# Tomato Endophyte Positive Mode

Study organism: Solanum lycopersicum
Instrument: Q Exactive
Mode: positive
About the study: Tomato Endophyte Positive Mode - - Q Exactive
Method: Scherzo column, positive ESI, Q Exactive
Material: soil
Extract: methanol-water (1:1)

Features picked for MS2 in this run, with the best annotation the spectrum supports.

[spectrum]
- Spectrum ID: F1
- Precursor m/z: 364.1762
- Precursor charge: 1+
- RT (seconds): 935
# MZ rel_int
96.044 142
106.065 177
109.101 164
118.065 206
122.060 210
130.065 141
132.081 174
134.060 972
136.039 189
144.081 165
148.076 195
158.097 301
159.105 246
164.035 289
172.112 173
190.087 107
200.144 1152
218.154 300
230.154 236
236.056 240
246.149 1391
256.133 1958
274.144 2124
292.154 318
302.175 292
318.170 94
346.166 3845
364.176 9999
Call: Ion formula probably C19H26NO6+.
Peak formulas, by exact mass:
106.065: C7H8N+
109.101: C8H13+
118.065: C8H8N+
122.060: C7H8NO+
132.081: C9H10N+
134.060: C8H8NO+
136.039: C7H6NO2+
144.081: C10H10N+
148.076: C9H10NO+
158.097: C11H12N+
164.035: C8H6NO3+
172.112: C12H14N+
200.144: C14H18N+
218.154: C14H20NO+
230.154: C15H20NO+
236.056: C11H10NO5+
246.149: C15H20NO2+
256.133: C16H18NO2+
274.144: C16H20NO3+
292.154: C16H22NO4+
302.175: C18H24NO3+
346.166: C19H24NO5+
364.176: precursor

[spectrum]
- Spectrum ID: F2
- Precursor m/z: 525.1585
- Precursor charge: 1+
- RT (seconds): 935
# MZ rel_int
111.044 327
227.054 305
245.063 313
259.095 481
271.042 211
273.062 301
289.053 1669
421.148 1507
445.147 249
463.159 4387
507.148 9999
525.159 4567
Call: Ion formula probably C22H30NaO13+.
Peak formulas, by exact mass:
259.095: C13H16NaO4+
289.053: C9H14NaO9+
421.148: C19H26NaO9+
463.159: C21H28NaO10+
507.148: C22H28NaO12+
525.159: precursor

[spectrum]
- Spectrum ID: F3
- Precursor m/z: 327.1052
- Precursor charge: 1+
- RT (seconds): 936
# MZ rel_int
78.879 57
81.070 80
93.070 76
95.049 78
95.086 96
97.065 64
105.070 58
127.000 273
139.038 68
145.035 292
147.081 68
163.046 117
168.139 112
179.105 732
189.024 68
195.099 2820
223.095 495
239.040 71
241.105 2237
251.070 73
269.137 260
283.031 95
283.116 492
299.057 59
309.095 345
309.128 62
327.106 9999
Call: Likely formula C13H20O8 ([M+Na]+, ion C13H20NaO8+). Class: Carboxylic acids and derivatives.
Peak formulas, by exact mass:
127.000: C3H4NaO4+
179.105: C9H16NaO2+
195.099: C9H16NaO3+
223.095: C10H16NaO4+
241.105: C10H18NaO5+
283.116: C12H20NaO6+
309.095: C13H18NaO7+
327.106: precursor

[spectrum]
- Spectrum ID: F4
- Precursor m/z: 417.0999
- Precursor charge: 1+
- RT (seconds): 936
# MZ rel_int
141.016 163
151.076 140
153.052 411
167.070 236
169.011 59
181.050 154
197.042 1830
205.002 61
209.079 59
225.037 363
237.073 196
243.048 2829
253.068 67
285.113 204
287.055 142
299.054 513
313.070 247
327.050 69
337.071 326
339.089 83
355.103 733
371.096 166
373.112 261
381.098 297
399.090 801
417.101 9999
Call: C14H16ClF2N8O3+ fits the precursor and fragments; [M+H]+ of C14H15ClF2N8O3. Structure not assigned.
Peak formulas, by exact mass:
181.050: C4H10ClN4O2+
243.048: C12H5F2N4+
287.055: C11H8ClN8+
299.054: C9H10ClN7O3+•
313.070: C13H10ClN8+
337.071: C12H11ClFN8O+
355.103: C12H16ClN8O3+
371.096: C13H14ClF2N8O+
373.112: C13H16ClF2N8O+
381.098: C14H15ClFN8O2+
399.090: C14H14ClF2N8O2+
417.101: precursor
